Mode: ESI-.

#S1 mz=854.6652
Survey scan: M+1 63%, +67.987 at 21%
235.9611/2
242.9440/4
244.2696/2
281.2485/100 <C18H33O2->
299.7144/3
393.3729/27 <C26H49O2->
590.4193/4
706.4996/3
854.6674/17 <precursor>
Interpretation: Composition C49H93NO8P-; not identified further. Class: Glycerophospholipids. tR 836 s. CE 25.

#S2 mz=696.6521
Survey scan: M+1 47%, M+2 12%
349.3481/3 <C24H45O->
367.3593/3
392.3899/15 <C26H50NO->
408.3868/2
602.6248/5
618.6182/5 <C41H80NO2- (C2H6O3 lost)>
650.6456/100 <C42H84NO3- (CH2O2 lost)>
Interpretation: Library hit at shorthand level: Cer 42:0;O2 | C42H85NO3 | [M+HCOO]-. (ceramide). tR 862 s. CE 25.

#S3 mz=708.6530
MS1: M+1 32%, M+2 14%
109.0839/10
110.9832/12
129.9937/10
230.2059/15
232.9149/19
300.9049/10
584.9459/14
662.6469/100 <C43H84NO3- (CH2O2 lost)>
Interpretation: Composition C44H86NO5-; not identified further. Class: Sphingolipids. tR 869 s. CE 25.

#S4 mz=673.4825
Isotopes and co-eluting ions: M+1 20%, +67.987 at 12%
81.0725/32
121.9432/32
152.9947/49
165.8371/31
221.0239/31
252.9642/35
255.2319/100 <C16H31O2->
281.2492/98 <C18H33O2->
307.7979/31
391.2260/55 <C19H36O6P->
411.2092/38
442.6732/31
Interpretation: phosphatidic acid; PA 16:0_18:1; C37H71O8P; [M-H]-. tR 883 s. CE 25.

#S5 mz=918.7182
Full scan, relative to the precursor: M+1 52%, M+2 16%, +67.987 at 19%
100.9584/18
135.1064/17
249.8200/19
255.2334/100 <C16H31O2->
278.0031/20
329.2232/21
395.3441/18
395.3884/94 <C26H51O2->
727.6555/21
738.1226/20
821.0392/22
858.6976/53 <C49H97NO8P- (C2H4O2 lost)>
897.8456/21
Interpretation: Level 3: PC 16:0_26:0 | C50H100NO8P | [M+HCOO]-. tR 886 s. CE 25.

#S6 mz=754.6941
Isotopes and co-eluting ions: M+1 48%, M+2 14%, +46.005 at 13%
258.9529/13
295.2654/16
433.5086/11
438.4321/15 <C28H56NO2->
506.1590/12
708.6877/100 <C45H90NO4- (CH2O2 lost)>
Interpretation: Composition C46H92NO6-; not identified further. Class: Sphingolipids. tR 892 s. CE 25.

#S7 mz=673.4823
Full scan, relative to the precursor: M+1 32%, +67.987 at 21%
152.9952/67 <C3H6O5P->
208.9289/37
229.9626/45
237.1161/40
255.2329/92 <C16H31O2->
277.2779/46
281.2485/100 <C18H33O2->
311.7588/39
Interpretation: Lipid: PA 16:0_18:1 (C37H71O8P, [M-H]-). tR 906 s. CE 25.

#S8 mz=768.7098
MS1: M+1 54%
91.9718/6
107.0601/6
261.7056/6
323.2952/12 <C21H39O2->
366.3760/7
367.3577/11 <C24H47O2->
407.7728/5
410.4020/13
422.4018/8
438.4326/10 <C28H56NO2->
450.4322/6 <C29H56NO2->
598.3781/6
707.8604/8
722.7047/100 <C46H92NO4- (CH2O2 lost)>
Interpretation: Composition C47H94NO6-; not identified further. Class: Sphingolipids. tR 910 s. CE 25.

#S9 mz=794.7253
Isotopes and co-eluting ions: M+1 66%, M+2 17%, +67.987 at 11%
122.9996/13
391.9318/16
448.4529/16 <C30H58NO->
718.7062/32 <C47H92NO3- (C2H4O3 lost)>
748.7205/100 <C48H94NO4- (CH2O2 lost)>
Interpretation: Composition C49H96NO6-; not identified further. tR 910 s. CE 25.

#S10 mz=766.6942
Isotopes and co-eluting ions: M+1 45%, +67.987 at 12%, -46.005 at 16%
91.0800/7
337.9245/8
364.2561/9
395.2940/9
720.6864/100 <C46H90NO4- (CH2O2 lost)>
Interpretation: Composition C47H92NO6-; not identified further. tR 915 s. CE 25.

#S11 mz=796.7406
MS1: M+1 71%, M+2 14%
109.0840/13
207.2637/16
229.8198/26
443.0769/15
750.7354/100 <C48H96NO4- (CH2O2 lost)>
Interpretation: Composition C49H98NO6-; not identified further. Class: Sphingolipids. tR 945 s. CE 25.

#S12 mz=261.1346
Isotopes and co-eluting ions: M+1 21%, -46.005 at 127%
125.0962/40 <C8H13O->
127.1238/30
187.0969/100 <C9H15O4- (C3H6O2 lost)>
261.1336/34 <precursor>
Interpretation: Composition C12H21O6-; not identified further. tR 1389 s. CE 25.

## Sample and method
Mass spectrometer: Thermo Q Exactive Orbitrap
Run type: pooled QC
Method: negative ion mode
Sample: material: Renal cancer cells (RCC4); sample source: Renal cancer cells (RCC4) Factor Value[Ion; chromatography: Reversed phase; ACQUITY UPLC CSH C18 (150 x 2.1mm,1.7um)
Project: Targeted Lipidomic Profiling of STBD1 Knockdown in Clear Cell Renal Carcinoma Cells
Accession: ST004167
